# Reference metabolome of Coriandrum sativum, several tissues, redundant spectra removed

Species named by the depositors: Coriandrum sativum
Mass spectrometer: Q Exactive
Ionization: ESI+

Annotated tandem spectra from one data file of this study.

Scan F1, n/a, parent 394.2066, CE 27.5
55.0550:10[C4H7+] 69.0342:34[C4H5O+] 69.0706:49[C5H9+] 81.0340:22[C5H5O+] 85.0289:100[C4H5O2+] 87.0081:44[C3H3O3+] 97.0287:39[C5H5O2+] 99.0444:14[C5H7O2+] 105.0184:91[C3H5O4+] 109.0286:26[C6H5O2+] 120.0810:11 127.0389:80[C6H7O3+] 145.0493:40[C6H9O4+] 159.0288:11[C6H7O5+] 159.0914:20 201.1022:12 231.0496:30 249.0600:18[C9H13O8+ loss of C8H19NO]
Best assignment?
Likely formula C17H28O9 ([M+NH4]+, ion C17H32NO9+).
Possible structures for C17H28O9 [M+NH4]+ (probability): C=CCCCCCCOC1OC(COC(=O)CC(=O)O)C(O)C(O)C1O (in silico) (14%); not listed (86%)

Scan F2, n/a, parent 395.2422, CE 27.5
67.0549:56[C5H7+] 69.0342:20[C4H5O+] 79.0548:45[C6H7+] 81.0340:25[C5H5O+] 81.0704:100[C6H9+] 91.0547:37[C7H7+] 93.0703:52[C7H9+] 95.0858:35[C7H11+] 105.0701:35[C8H9+] 107.0857:27[C8H11+] 119.0856:30[C9H11+] 121.1012:27[C9H13+] 131.0854:23[C10H11+] 133.1013:23[C10H13+] 147.1166:20[C11H15+] 359.2206:24 377.2320:28[C22H33O5+ loss of H2O] 395.2427:43[C22H35O6+ (precursor)]
What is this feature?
The ion is C22H35O6+.

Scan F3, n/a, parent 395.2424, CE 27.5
67.0549:63[C5H7+] 79.0548:58[C6H7+] 81.0340:31[C5H5O+] 81.0705:100[C6H9+] 91.0546:41[C7H7+] 93.0703:67[C7H9+] 95.0858:40[C7H11+] 105.0703:45[C8H9+] 107.0858:25[C8H11+] 110.0715:44 119.0855:37[C9H11+] 121.1012:35[C9H13+] 131.0856:29[C10H11+] 133.1011:37[C10H13+] 147.1165:25[C11H15+] 159.1168:24[C12H15+] 377.2315:33[C22H33O5+ loss of H2O] 395.2426:42[C22H35O6+ (precursor)]
What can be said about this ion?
The ion is C22H35O6+.

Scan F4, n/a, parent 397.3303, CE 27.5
55.0550:100[C4H7+] 67.0550:43[C5H7+] 69.0705:18[C5H9+] 79.0547:12[C6H7+] 81.0704:66[C6H9+] 83.0860:82[C6H11+] 91.0546:12[C7H7+] 93.0702:19[C7H9+] 95.0859:62[C7H11+] 107.0856:17[C8H11+] 109.1014:37[C8H13+] 121.1013:15[C9H13+] 123.1167:15[C9H15+] 135.1161:12[C10H15+] 261.2215:16 279.2312:75[C18H31O2+ loss of C6H14O2] 297.2416:24[C18H33O3+ loss of C6H12O] 352.3214:12
Best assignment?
The ion is C24H45O4+.

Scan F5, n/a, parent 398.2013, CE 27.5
69.0342:11[C4H5O+] 70.0658:6 81.0340:12[C5H5O+] 85.0289:69[C4H5O2+] 97.0287:22[C5H5O2+] 99.0443:40[C5H7O2+] 103.0392:89[C4H7O3+] 109.0286:14[C6H5O2+] 127.0389:100[C6H7O3+] 145.0493:63[C6H9O4+] 163.0599:60[C6H11O5+] 187.0599:5[C8H11O5+] 271.0809:9 289.0914:8 307.1018:12 363.1634:4
Annotation?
Likely formula C16H28O10 ([M+NH4]+, ion C16H32NO10+).
Possible structures for C16H28O10 [M+NH4]+ (probability): CCC(C)OC1OC(COC(=O)CC(C)(O)CC(=O)O)C(O)C(O)C1O (in silico) (9%); CCCCOC1OC(COC(=O)CC(C)(O)CC(=O)O)C(O)C(O)C1O (in silico) (4%); CC(C)COC1OC(COC(=O)CC(C)(O)CC(=O)O)C(O)C(O)C1O (in silico) (3%); not listed (84%)

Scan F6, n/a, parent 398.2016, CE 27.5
57.0342:20[C3H5O+] 69.0342:78[C4H5O+] 69.0706:29[C5H9+] 70.0658:30 85.0289:82[C4H5O2+] 86.0969:13 87.0446:56[C4H7O2+] 97.0288:70[C5H5O2+] 111.0807:13[C7H11O+] 115.0391:92[C5H7O3+] 127.0389:24[C6H7O3+] 131.0491:13[C9H7O+] 133.0494:100[C5H9O4+] 145.0493:37[C6H9O4+] 150.0757:14[C5H12NO4+] 163.0601:21[C6H11O5+] 163.0753:9[C10H11O2+] 295.1018:11[C11H19O9+ loss of C5H13NO]
Annotation?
The ion is C16H32NO10+.

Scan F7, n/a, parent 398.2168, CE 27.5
70.0658:90[C4H8N+] 107.0494:24[C7H7O+] 133.0648:5[C9H9O+] 218.1537:28[C14H20NO+ loss of C6H12O6] 236.1641:6[C14H22NO2+ loss of C6H10O5] 380.2064:4[C20H30NO6+ loss of H2O] 398.2167:100[C20H32NO7+ (precursor)]
Best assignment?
The ion is C20H32NO7+.

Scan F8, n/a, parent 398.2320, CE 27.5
91.0547:4[C7H7+] 145.1010:5[C11H13+] 173.0960:12[C12H13O+] 191.1064:100[C12H15O2+] 192.1098:4
What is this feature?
The ion is C24H32NO4+.
